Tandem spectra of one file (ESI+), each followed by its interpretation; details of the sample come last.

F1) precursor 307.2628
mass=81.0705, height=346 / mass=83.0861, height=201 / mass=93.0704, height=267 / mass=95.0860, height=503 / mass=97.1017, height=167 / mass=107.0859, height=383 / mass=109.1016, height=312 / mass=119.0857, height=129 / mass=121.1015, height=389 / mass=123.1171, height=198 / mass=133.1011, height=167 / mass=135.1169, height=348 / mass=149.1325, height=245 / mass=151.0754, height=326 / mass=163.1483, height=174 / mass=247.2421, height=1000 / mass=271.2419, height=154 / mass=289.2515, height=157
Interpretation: The ion is C20H35O2+. (p = 1.00). Elutes at 628 s.

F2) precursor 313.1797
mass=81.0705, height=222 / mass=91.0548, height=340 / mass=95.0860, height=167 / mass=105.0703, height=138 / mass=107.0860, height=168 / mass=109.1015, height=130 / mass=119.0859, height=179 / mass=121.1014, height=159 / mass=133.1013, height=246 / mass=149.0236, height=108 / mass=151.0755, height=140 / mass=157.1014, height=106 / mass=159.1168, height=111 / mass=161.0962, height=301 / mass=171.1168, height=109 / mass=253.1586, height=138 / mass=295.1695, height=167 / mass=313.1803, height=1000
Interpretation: The ion is C20H25O3+. (p = 1.00). Elutes at 627 s.

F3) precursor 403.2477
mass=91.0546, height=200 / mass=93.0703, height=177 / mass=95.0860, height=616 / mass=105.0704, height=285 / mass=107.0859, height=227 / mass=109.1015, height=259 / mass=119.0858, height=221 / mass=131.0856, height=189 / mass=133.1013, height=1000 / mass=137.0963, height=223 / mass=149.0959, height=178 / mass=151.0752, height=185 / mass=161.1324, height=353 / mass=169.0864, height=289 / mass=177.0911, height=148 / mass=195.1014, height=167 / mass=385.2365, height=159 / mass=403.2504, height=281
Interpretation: The ion is C24H35O5+. (p = 1.00). Elutes at 629 s.

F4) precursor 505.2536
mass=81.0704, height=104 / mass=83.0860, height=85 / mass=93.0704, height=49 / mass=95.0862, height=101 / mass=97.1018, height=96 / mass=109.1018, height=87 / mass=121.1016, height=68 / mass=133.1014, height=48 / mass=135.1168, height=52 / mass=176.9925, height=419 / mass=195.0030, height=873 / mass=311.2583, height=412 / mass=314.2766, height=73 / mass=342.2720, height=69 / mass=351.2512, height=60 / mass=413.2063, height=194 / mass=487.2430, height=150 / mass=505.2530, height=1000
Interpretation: [M+Na]+ of LPG 16:1, C22H43O9P. (p = 0.94). Elutes at 633 s.

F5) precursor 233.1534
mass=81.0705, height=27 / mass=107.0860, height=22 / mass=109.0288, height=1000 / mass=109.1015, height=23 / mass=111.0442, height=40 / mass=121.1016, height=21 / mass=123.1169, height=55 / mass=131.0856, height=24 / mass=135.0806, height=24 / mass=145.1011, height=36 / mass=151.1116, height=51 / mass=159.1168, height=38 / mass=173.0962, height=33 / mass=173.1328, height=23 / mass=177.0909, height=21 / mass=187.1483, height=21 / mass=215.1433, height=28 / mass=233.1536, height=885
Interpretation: The ion is C15H21O2+. (p = 1.00). Elutes at 628 s.

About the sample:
Source given for the study: environmental samples
Mass spectrometer: Q Exactive
Preparation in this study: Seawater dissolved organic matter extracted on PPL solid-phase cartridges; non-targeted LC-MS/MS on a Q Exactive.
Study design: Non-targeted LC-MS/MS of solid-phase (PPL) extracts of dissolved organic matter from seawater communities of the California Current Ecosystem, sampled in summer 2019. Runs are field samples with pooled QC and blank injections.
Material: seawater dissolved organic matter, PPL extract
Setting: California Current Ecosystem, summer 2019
Extract: PPL solid-phase extraction
Study: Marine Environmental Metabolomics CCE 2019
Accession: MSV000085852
